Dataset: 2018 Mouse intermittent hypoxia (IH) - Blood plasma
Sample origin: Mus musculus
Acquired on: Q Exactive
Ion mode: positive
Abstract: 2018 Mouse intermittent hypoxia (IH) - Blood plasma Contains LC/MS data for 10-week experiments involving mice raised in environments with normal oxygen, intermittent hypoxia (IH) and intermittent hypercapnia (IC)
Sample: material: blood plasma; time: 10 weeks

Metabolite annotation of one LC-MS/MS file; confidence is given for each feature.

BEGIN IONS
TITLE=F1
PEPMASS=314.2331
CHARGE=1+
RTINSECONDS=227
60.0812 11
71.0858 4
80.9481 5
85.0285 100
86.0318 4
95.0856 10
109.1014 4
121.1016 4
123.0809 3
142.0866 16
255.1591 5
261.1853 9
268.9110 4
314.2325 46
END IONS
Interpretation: acylcarnitine; CAR 10:1; C17H31NO4; [M+H]+. Double-bond position and branching are not determined.
Peaks:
- 314.2325: C17H32NO4+ precursor
- 261.1853: C17H25O2+ loss of 2 H2O + NH3
- 255.1591: C14H23O4+ loss of C3H9N
- 142.0866: C7H12NO2+ loss of C10H20O2
- 109.1014: C8H13+
- 95.0856: C7H11+
- 85.0285: C4H5O2+
- 60.0812: C3H10N+

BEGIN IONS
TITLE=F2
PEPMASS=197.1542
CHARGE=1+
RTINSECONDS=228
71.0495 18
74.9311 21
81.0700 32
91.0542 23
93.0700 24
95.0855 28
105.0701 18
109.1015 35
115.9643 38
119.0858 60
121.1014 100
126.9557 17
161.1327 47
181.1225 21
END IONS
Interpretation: Ion formula C12H21O2+; adduct and structure open. Estimated probability 0.92.
Peaks:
- 181.1225: C11H17O2+ loss of CH4
- 161.1327: C12H17+ loss of 2 H2O
- 121.1014: C9H13+ loss of C3H8O2
- 119.0858: C9H11+ loss of C3H10O2
- 109.1015: C8H13+ loss of C4H8O2
- 105.0701: C8H9+ loss of C4H12O2
- 95.0855: C7H11+ loss of C5H10O2
- 93.0700: C7H9+ loss of C5H12O2
- 91.0542: C7H7+ loss of C5H14O2
- 81.0700: C6H9+ loss of C6H12O2
- 71.0495: C4H7O+ loss of C8H14O

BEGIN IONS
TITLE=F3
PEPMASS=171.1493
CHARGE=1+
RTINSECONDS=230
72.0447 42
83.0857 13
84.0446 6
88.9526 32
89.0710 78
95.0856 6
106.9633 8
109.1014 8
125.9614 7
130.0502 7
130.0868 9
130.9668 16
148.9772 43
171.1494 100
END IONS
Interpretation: Ion formula C9H19N2O+; adduct and structure open. Estimated probability 0.96.
Ranked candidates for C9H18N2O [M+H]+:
- 3-Cyclohexyl-1,1-dimethylurea, CN(C)C(=O)NC1CCCCC1 (0.38)
- none of these (0.62)
Peaks:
- 171.1494: C9H19N2O+ precursor
- 109.1014: C8H13+ loss of CH6N2O
- 95.0856: C7H11+ loss of C2H8N2O
- 89.0710: C3H9N2O+ loss of C6H10
- 84.0446: C4H6NO+ loss of C5H13N
- 83.0857: C6H11+ loss of C3H8N2O
- 72.0447: C3H6NO+ loss of C6H13N

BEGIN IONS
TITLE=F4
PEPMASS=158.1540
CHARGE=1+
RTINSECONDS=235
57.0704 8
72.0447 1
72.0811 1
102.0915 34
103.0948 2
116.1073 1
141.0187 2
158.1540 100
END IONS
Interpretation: Ion C9H20NO+, likely [M+H]+ of C9H19NO; structure open. Estimated probability 0.97.
Peaks:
- 158.1540: C9H20NO+ precursor
- 102.0915: C5H12NO+ loss of C4H8
- 57.0704: C4H9+ loss of C5H11NO

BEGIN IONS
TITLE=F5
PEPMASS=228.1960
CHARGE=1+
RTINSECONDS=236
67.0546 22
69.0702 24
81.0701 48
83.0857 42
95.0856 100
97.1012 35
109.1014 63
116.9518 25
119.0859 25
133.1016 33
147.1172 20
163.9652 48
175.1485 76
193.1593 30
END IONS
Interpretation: Ion formula C13H26NO2+; adduct and structure open. Estimated probability 1.00.
Peaks:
- 193.1593: C13H21O+ loss of H2O + NH3
- 175.1485: C13H19+ loss of 2 H2O + NH3
- 147.1172: C11H15+ loss of C2H11NO2
- 133.1016: C10H13+ loss of C3H13NO2
- 119.0859: C9H11+ loss of C4H15NO2
- 109.1014: C8H13+ loss of C5H13NO2
- 97.1012: C7H13+ loss of C6H13NO2
- 95.0856: C7H11+ loss of C6H15NO2
- 83.0857: C6H11+ loss of C7H15NO2
- 81.0701: C6H9+ loss of C7H17NO2
- 69.0702: C5H9+ loss of C8H17NO2
- 67.0546: C5H7+ loss of C8H19NO2

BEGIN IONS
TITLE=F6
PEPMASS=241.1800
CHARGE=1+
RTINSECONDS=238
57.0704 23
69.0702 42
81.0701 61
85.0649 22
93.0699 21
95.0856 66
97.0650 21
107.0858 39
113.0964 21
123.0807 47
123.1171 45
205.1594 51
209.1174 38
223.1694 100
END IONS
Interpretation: Ion formula C14H25O3+; adduct and structure open. Estimated probability 0.99.
Peaks:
- 223.1694: C14H23O2+ loss of H2O
- 205.1594: C14H21O+ loss of 2 H2O
- 123.1171: C9H15+ loss of C5H10O3
- 123.0807: C8H11O+ loss of C6H14O2
- 113.0964: C7H13O+ loss of C7H12O2
- 107.0858: C8H11+ loss of C6H14O3
- 97.0650: C6H9O+ loss of C8H16O2
- 95.0856: C7H11+ loss of C7H14O3
- 93.0699: C7H9+ loss of C7H16O3
- 85.0649: C5H9O+ loss of C9H16O2
- 81.0701: C6H9+ loss of C8H16O3
- 69.0702: C5H9+ loss of C9H16O3
- 57.0704: C4H9+ loss of C10H16O3

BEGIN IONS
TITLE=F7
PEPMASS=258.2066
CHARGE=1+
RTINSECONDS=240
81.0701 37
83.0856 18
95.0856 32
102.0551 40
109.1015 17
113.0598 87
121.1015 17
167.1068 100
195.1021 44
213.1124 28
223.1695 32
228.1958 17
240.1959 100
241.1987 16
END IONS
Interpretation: Ion formula C14H28NO3+; adduct and structure open. Estimated probability 0.99.
Peaks:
- 240.1959: C14H26NO2+ loss of H2O
- 228.1958: C13H26NO2+ loss of CH2O
- 223.1695: C14H23O2+ loss of H2O + NH3
- 121.1015: C9H13+ loss of C5H15NO3
- 113.0598: C6H9O2+ loss of C8H19NO
- 109.1015: C8H13+ loss of C6H15NO3
- 102.0551: C4H8NO2+ loss of C10H20O
- 95.0856: C7H11+ loss of C7H17NO3
- 83.0856: C6H11+ loss of C8H17NO3
- 81.0701: C6H9+ loss of C8H19NO3

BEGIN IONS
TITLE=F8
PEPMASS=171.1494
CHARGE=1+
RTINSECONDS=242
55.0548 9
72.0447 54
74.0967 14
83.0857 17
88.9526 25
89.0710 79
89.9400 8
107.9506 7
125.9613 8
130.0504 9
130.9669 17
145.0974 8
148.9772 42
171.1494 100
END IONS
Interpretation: Ion formula C9H19N2O+; adduct and structure open. Estimated probability 0.96.
Ranked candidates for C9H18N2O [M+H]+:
- 3-Cyclohexyl-1,1-dimethylurea, CN(C)C(=O)NC1CCCCC1 (0.38)
- none of these (0.62)
Peaks:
- 171.1494: C9H19N2O+ precursor
- 89.0710: C3H9N2O+ loss of C6H10
- 83.0857: C6H11+ loss of C3H8N2O
- 74.0967: C4H12N+ loss of C5H7NO
- 72.0447: C3H6NO+ loss of C6H13N
- 55.0548: C4H7+ loss of C5H12N2O

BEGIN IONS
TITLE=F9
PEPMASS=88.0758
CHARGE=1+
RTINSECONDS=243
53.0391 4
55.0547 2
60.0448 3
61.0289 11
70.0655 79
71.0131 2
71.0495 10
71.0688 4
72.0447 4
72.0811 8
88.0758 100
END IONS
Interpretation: Ion C4H10NO+, likely [M+H]+ of C4H9NO; structure open. Estimated probability 0.93.
Ranked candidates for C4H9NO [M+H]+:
- Isobutyramide, CC(C)C(N)=O (0.38)
- 3-aminobutan-2-one, CC(=O)C(C)N (0.05)
- none of these (0.57)
Peaks:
- 88.0758: C4H10NO+ precursor
- 72.0447: C3H6NO+ loss of CH4
- 71.0495: C4H7O+ loss of NH3
- 70.0655: C4H8N+ loss of H2O
- 60.0448: C2H6NO+ loss of C2H4
- 53.0391: C4H5+ loss of H2O + NH3

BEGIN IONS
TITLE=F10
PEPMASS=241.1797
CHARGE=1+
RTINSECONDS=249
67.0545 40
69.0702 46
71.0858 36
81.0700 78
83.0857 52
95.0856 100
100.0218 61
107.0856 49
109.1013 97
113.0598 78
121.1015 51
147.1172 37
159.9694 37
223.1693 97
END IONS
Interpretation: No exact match. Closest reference: 8-hydroxy-8-(3-octyloxiran-2-yl)octanoic acid, CCCCCCCCC1OC1C(O)CCCCCCC(=O)O ([M+H-H2O]+ 297.2424), shifted by -56.0626 (-C4H8). That gives C14H25O3+. The formula is firmer than the structure.
Peaks:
- 223.1693: C14H23O2+ loss of H2O
- 147.1172: C11H15+ loss of C3H10O3
- 121.1015: C9H13+ loss of C5H12O3
- 109.1013: C8H13+ loss of C6H12O3
- 107.0856: C8H11+ loss of C6H14O3
- 95.0856: C7H11+ loss of C7H14O3
- 83.0857: C6H11+ loss of C8H14O3
- 81.0700: C6H9+ loss of C8H16O3
- 71.0858: C5H11+ loss of C9H14O3
- 69.0702: C5H9+ loss of C9H16O3
- 67.0545: C5H7+ loss of C9H18O3

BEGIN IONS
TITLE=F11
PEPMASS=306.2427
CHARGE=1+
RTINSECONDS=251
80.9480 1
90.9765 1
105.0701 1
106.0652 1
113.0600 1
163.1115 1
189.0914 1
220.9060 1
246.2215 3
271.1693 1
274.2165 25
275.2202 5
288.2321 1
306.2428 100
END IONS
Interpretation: Ion formula C19H32NO2+; adduct and structure open. Estimated probability 1.00.
Peaks:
- 306.2428: C19H32NO2+ precursor
- 288.2321: C19H30NO+ loss of H2O
- 274.2165: C18H28NO+ loss of CH4O
- 246.2215: C17H28N+ loss of C2H4O2

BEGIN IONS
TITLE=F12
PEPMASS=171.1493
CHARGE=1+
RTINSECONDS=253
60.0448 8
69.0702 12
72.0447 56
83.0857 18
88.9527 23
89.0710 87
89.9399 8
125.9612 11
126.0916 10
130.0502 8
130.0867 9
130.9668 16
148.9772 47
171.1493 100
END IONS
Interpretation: Ion formula C9H19N2O+; adduct and structure open. Estimated probability 0.96.
Ranked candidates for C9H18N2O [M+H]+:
- 3-Cyclohexyl-1,1-dimethylurea, CN(C)C(=O)NC1CCCCC1 (0.38)
- none of these (0.62)
Peaks:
- 171.1493: C9H19N2O+ precursor
- 126.0916: C7H12NO+ loss of C2H7N
- 89.0710: C3H9N2O+ loss of C6H10
- 83.0857: C6H11+ loss of C3H8N2O
- 72.0447: C3H6NO+ loss of C6H13N
- 69.0702: C5H9+ loss of C4H10N2O
- 60.0448: C2H6NO+ loss of C7H13N

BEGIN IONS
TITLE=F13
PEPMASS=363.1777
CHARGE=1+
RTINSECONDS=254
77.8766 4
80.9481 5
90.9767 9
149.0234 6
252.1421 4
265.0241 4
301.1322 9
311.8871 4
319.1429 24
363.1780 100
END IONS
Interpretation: Unassigned.

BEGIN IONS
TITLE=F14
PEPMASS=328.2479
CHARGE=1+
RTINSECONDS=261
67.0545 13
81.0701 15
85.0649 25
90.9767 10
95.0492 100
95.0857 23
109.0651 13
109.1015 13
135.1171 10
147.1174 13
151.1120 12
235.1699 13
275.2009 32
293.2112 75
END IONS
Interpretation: Ion formula C18H34NO4+; adduct and structure open. Estimated probability 0.99.
Peaks:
- 293.2112: C18H29O3+ loss of H2O + NH3
- 275.2009: C18H27O2+ loss of 2 H2O + NH3
- 235.1699: C15H23O2+ loss of C3H11NO2
- 151.1120: C10H15O+ loss of C8H19NO3
- 147.1174: C11H15+ loss of C7H19NO4
- 135.1171: C10H15+ loss of C8H19NO4
- 109.1015: C8H13+
- 109.0651: C7H9O+
- 95.0857: C7H11+
- 95.0492: C6H7O+
- 85.0649: C5H9O+
- 81.0701: C6H9+
- 67.0545: C5H7+

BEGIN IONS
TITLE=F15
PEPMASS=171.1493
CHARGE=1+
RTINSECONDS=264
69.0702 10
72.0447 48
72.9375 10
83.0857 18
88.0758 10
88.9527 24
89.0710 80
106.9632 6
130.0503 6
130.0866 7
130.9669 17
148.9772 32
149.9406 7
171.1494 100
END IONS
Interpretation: Ion formula C9H19N2O+; adduct and structure open. Estimated probability 0.96.
Ranked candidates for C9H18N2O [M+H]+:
- 3-Cyclohexyl-1,1-dimethylurea, CN(C)C(=O)NC1CCCCC1 (0.38)
- none of these (0.62)
Peaks:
- 171.1494: C9H19N2O+ precursor
- 89.0710: C3H9N2O+ loss of C6H10
- 88.0758: C4H10NO+ loss of C5H9N
- 83.0857: C6H11+ loss of C3H8N2O
- 72.0447: C3H6NO+ loss of C6H13N
- 69.0702: C5H9+ loss of C4H10N2O

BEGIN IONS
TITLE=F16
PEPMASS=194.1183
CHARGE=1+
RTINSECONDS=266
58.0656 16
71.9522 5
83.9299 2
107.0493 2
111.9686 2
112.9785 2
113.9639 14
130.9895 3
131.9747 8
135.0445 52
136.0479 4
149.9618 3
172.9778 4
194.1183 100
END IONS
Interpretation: Ion formula C11H16NO2+; adduct and structure open. Estimated probability 0.92.
Ranked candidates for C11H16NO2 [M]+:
- (4-carboxyphenyl)methyl-trimethylazanium, C[N+](C)(C)Cc1ccc(C(=O)O)cc1 (0.22)
- (3-carboxyphenyl)methyl-trimethylazanium, C[N+](C)(C)Cc1cccc(C(=O)O)c1 (0.06)
- none of these (0.72)
Peaks:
- 194.1183: C11H16NO2+ precursor
- 135.0445: C8H7O2+ loss of C3H9N
- 107.0493: C7H7O+ loss of C4H9NO
- 58.0656: C3H8N+ loss of C8H8O2

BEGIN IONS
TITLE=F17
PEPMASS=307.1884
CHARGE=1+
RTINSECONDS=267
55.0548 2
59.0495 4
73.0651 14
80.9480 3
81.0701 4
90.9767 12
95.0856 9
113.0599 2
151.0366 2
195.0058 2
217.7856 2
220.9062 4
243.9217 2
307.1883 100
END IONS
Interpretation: Ion formula C16H28NaO4+; adduct and structure open. This ion alone may not settle the call. Estimated probability 0.97.
Peaks:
- 307.1883: C16H28NaO4+ precursor
- 151.0366: C6H8NaO3+ loss of C10H20O
- 113.0599: C6H9O2+ loss of C10H19NaO2
- 95.0856: C7H11+
- 81.0701: C6H9+
- 73.0651: C4H9O+
- 59.0495: C3H7O+
- 55.0548: C4H7+

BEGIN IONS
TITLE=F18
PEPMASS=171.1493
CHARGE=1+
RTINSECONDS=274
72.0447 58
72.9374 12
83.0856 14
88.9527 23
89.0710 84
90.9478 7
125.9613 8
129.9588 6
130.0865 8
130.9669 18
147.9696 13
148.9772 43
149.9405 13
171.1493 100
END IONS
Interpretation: Ion formula C9H19N2O+; adduct and structure open. Estimated probability 0.96.
Ranked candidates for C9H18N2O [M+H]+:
- 3-Cyclohexyl-1,1-dimethylurea, CN(C)C(=O)NC1CCCCC1 (0.38)
- none of these (0.62)
Peaks:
- 171.1493: C9H19N2O+ precursor
- 89.0710: C3H9N2O+ loss of C6H10
- 83.0856: C6H11+ loss of C3H8N2O
- 72.0447: C3H6NO+ loss of C6H13N

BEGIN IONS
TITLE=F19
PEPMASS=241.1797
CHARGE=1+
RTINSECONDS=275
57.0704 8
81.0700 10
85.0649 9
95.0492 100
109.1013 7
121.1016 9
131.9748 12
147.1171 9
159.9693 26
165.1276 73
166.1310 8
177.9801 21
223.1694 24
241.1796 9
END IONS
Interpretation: Ion formula C14H25O3+; adduct and structure open. Estimated probability 0.98.
Peaks:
- 241.1796: C14H25O3+ precursor
- 223.1694: C14H23O2+ loss of H2O
- 165.1276: C11H17O+ loss of C3H8O2
- 147.1171: C11H15+ loss of C3H10O3
- 121.1016: C9H13+ loss of C5H12O3
- 109.1013: C8H13+ loss of C6H12O3
- 95.0492: C6H7O+ loss of C8H18O2
- 85.0649: C5H9O+ loss of C9H16O2
- 81.0700: C6H9+ loss of C8H16O3
- 57.0704: C4H9+ loss of C10H16O3

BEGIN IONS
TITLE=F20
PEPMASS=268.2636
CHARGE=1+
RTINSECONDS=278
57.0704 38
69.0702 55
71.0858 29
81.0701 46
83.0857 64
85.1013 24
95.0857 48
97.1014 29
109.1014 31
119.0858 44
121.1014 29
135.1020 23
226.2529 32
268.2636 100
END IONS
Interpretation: Ion formula C17H34NO+; adduct and structure open. Estimated probability 0.99.
Peaks:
- 268.2636: C17H34NO+ precursor
- 226.2529: C15H32N+ loss of C2H2O
- 121.1014: C9H13+ loss of C8H21NO
- 119.0858: C9H11+ loss of C8H23NO
- 109.1014: C8H13+ loss of C9H21NO
- 97.1014: C7H13+ loss of C10H21NO
- 95.0857: C7H11+ loss of C10H23NO
- 85.1013: C6H13+ loss of C11H21NO
- 83.0857: C6H11+ loss of C11H23NO
- 81.0701: C6H9+ loss of C11H25NO
- 71.0858: C5H11+ loss of C12H23NO
- 69.0702: C5H9+ loss of C12H25NO
- 57.0704: C4H9+
